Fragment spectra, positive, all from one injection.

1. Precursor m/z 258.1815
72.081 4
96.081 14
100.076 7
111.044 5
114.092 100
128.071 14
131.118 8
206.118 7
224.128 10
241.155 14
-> Composition C12H24N3O3+; not identified further. Likely class: Fatty Acyls. It comes off at 94 s.
Assigned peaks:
m/z 241.155 C12H21N2O3+ (loss of NH3)
m/z 131.118 C6H15N2O+ (loss of C6H9NO2)
m/z 128.071 C6H10NO2+ (loss of C6H14N2O)
m/z 114.092 C6H12NO+ (loss of C6H12N2O2)
m/z 111.044 C6H7O2+ (loss of C6H17N3O)
m/z 100.076 C5H10NO+ (loss of C7H14N2O2)
m/z 96.081 C6H10N+ (loss of C6H14N2O3)

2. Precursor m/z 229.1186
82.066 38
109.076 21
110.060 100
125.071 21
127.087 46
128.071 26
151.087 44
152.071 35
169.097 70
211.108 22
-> Composition C10H17N2O4+; not identified further. It comes off at 94 s.
Assigned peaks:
m/z 211.108 C10H15N2O3+ (loss of H2O)
m/z 169.097 C8H13N2O2+ (loss of C2H4O2)
m/z 152.071 C8H10NO2+ (loss of C2H7NO2)
m/z 151.087 C8H11N2O+ (loss of C2H6O3)
m/z 128.071 C6H10NO2+ (loss of C4H7NO2)
m/z 127.087 C6H11N2O+ (loss of C4H6O3)
m/z 125.071 C6H9N2O+ (loss of C4H8O3)
m/z 110.060 C6H8NO+ (loss of C4H9NO3)
m/z 109.076 C6H9N2+ (loss of C4H8O4)
m/z 82.066 C5H8N+ (loss of C5H9NO4)

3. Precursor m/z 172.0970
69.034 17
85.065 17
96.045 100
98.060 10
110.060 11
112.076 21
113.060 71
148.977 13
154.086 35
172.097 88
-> Composition C8H14NO3+; not identified further. It comes off at 97 s.
Assigned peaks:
m/z 172.097 precursor
m/z 154.086 C8H12NO2+ (loss of H2O)
m/z 113.060 C6H9O2+ (loss of C2H5NO)
m/z 112.076 C6H10NO+ (loss of C2H4O2)
m/z 110.060 C6H8NO+ (loss of C2H6O2)
m/z 98.060 C5H8NO+ (loss of C3H6O2)
m/z 96.045 C5H6NO+ (loss of C3H8O2)
m/z 85.065 C5H9O+ (loss of C3H5NO2)
m/z 69.034 C4H5O+ (loss of C4H9NO2)

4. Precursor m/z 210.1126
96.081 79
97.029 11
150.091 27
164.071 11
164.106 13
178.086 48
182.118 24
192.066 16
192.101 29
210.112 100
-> Composition C11H16NO3+; not identified further. It comes off at 98 s.
Assigned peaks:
m/z 210.112 precursor
m/z 182.118 C10H16NO2+ (loss of CO)
m/z 178.086 C10H12NO2+ (loss of CH4O)
m/z 164.071 C9H10NO2+ (loss of C2H6O)
m/z 150.091 C9H12NO+ (loss of C2H4O2)
m/z 97.029 C5H5O2+ (loss of C6H11NO)
m/z 96.081 C6H10N+ (loss of C5H6O3)

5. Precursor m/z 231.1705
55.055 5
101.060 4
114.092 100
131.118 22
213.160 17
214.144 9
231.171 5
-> Composition C11H23N2O3+; not identified further. It comes off at 98 s.
Candidates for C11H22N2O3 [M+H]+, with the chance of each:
6-(5-hydroxypentanoylamino)hexanamide, NC(=O)CCCCCNC(=O)CCCCO: 25%
something else: 75%
Assigned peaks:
m/z 231.171 precursor
m/z 214.144 C11H20NO3+ (loss of NH3)
m/z 213.160 C11H21N2O2+ (loss of H2O)
m/z 131.118 C6H15N2O+ (loss of C5H8O2)
m/z 114.092 C6H12NO+ (loss of C5H11NO2)
m/z 55.055 C4H7+ (loss of C7H16N2O3)

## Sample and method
Source given for the study: environmental samples
MS platform: Q Exactive HF
Preparation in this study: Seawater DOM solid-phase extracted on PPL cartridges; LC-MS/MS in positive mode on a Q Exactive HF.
Sample: material: seawater dissolved organic matter; extract: PPL solid-phase extraction; method: LC-MS/MS positive mode, Q Exactive HF; setting: ocean cast 12
Study: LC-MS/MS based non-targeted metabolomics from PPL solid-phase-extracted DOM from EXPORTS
Tags: DOM, LC-MS/MS
